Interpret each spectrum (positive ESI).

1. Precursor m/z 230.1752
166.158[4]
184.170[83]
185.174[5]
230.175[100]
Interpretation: Ion C12H24NO3+, likely [M+H]+ of C12H23NO3; structure open. Likely class: Carboxylic acids and derivatives. Retention 161 s.

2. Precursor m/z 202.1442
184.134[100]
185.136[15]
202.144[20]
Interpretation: Ion C10H20NO3+, likely [M+H]+ of C10H19NO3; structure open. Retention 164 s.
Chance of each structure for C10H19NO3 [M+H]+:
- 9-(methylamino)-9-oxononanoic acid, CNC(=O)CCCCCCCC(=O)O (0.31)
- none of these (0.69)

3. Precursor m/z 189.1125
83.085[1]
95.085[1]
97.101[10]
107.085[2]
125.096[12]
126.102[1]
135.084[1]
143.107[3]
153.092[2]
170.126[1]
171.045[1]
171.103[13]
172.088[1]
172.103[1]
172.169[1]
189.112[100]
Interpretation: Putatively Azelaic acid (C9H16O4, [M+H]+): O=C(O)CCCCCCCC(=O)O Lipid shorthand: FA 9:1;O2. (Lipids and lipid-like molecules / Fatty Acyls). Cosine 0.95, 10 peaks. Retention 187 s.

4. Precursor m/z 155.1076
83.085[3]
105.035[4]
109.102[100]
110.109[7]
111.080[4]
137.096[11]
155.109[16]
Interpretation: Ion C9H15O2+, likely [M+H]+ of C9H14O2; structure open. Retention 195 s.
Chance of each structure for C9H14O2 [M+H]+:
- 2-nonen-4-olide, CCCCCC1C=CC(=O)O1 (0.43)
- 2-butan-2-yl-2,3-dihydropyran-6-one, CCC(C)C1CC=CC(=O)O1 (0.05)
- 2-butyl-3-methyl-2H-furan-5-one, CCCCC1OC(=O)C=C1C (0.03)
- none of these (0.49)

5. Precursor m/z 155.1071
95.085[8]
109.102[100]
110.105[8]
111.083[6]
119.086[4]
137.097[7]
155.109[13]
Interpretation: Composition C9H15O2+; not identified further. Retention 202 s.

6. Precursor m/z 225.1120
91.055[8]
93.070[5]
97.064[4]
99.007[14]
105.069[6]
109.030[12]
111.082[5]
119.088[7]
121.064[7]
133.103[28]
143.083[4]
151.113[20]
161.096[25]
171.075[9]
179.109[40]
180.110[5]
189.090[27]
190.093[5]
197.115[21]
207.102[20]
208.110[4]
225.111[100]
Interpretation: Composition C12H17O4+; not identified further. Retention 210 s.

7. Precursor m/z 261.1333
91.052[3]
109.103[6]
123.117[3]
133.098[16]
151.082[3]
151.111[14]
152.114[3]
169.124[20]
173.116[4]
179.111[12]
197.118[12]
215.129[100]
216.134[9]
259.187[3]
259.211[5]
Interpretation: Ion C12H21O6+, likely [M+H]+ of C12H20O6; structure open. Retention 214 s.

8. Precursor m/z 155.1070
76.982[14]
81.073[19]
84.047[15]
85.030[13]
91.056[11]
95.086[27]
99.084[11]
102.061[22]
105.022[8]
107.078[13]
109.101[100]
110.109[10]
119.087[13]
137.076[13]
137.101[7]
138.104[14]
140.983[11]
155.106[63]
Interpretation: Composition C9H15O2+; not identified further. Retention 218 s.
Chance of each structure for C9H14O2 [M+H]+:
- (2-Hydroxymethyl-cyclohexyl)-acetic acid lactone, O=C1CC2CCCCC2CO1 (0.06)
- Boschnialactone, CC1CCC2CC(=O)OCC12 (0.04)
- none of these (0.90)

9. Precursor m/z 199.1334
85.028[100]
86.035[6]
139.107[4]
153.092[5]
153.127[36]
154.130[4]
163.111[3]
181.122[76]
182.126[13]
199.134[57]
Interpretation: Composition C11H19O3+; not identified further. Retention 223 s.

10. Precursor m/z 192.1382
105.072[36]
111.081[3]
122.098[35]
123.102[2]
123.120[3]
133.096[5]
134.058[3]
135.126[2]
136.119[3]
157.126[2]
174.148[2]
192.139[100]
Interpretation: Ion C12H18NO+, likely [M+H]+ of C12H17NO; structure open. Retention 233 s.
Chance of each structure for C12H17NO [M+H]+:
- N-Phenethylisobutyramide, CC(C)C(=O)NCCc1ccccc1 (0.24)
- C4 0 N-Acyl 2-phenylethylamine, CCCC(=O)NCCc1ccccc1 (0.13)
- none of these (0.63)

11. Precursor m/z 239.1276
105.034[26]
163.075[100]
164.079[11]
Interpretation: Ion C13H19O4+, likely [M+H]+ of C13H18O4; structure open. Likely class: Benzene and substituted derivatives. Retention 241 s.
Chance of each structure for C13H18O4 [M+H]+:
- 1-(2-hydroxypropoxy)propan-2-yl benzoate, CC(O)COCC(C)OC(=O)c1ccccc1 (0.30)
- 3-(3-hydroxypropoxy)propyl benzoate, O=C(OCCCOCCCO)c1ccccc1 (0.12)
- 2-(2-hydroxypropoxy)propyl benzoate, CC(O)COC(C)COC(=O)c1ccccc1 (0.06)
- 1-(1-hydroxypropan-2-yloxy)propan-2-yl benzoate, CC(CO)OCC(C)OC(=O)c1ccccc1 (0.06)
- 2-(1-hydroxypropan-2-yloxy)propyl benzoate, CC(CO)OC(C)COC(=O)c1ccccc1 (0.03)
- none of these (0.43)

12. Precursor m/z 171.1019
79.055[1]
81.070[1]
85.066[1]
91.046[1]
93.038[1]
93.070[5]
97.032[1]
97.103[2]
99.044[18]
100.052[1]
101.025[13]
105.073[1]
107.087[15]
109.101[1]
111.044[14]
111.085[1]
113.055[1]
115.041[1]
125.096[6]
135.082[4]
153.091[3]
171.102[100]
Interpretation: Composition C9H15O3+; not identified further. Retention 242 s.

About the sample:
Species: Homo sapiens
Instrument: maXis
Study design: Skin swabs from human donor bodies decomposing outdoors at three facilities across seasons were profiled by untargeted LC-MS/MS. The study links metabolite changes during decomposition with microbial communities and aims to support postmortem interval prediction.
Material: skin swab
Extract: 80% methanol
Method: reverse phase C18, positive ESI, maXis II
Treatment: decomposition of donor body outdoors
Clinical group: deceased
Title: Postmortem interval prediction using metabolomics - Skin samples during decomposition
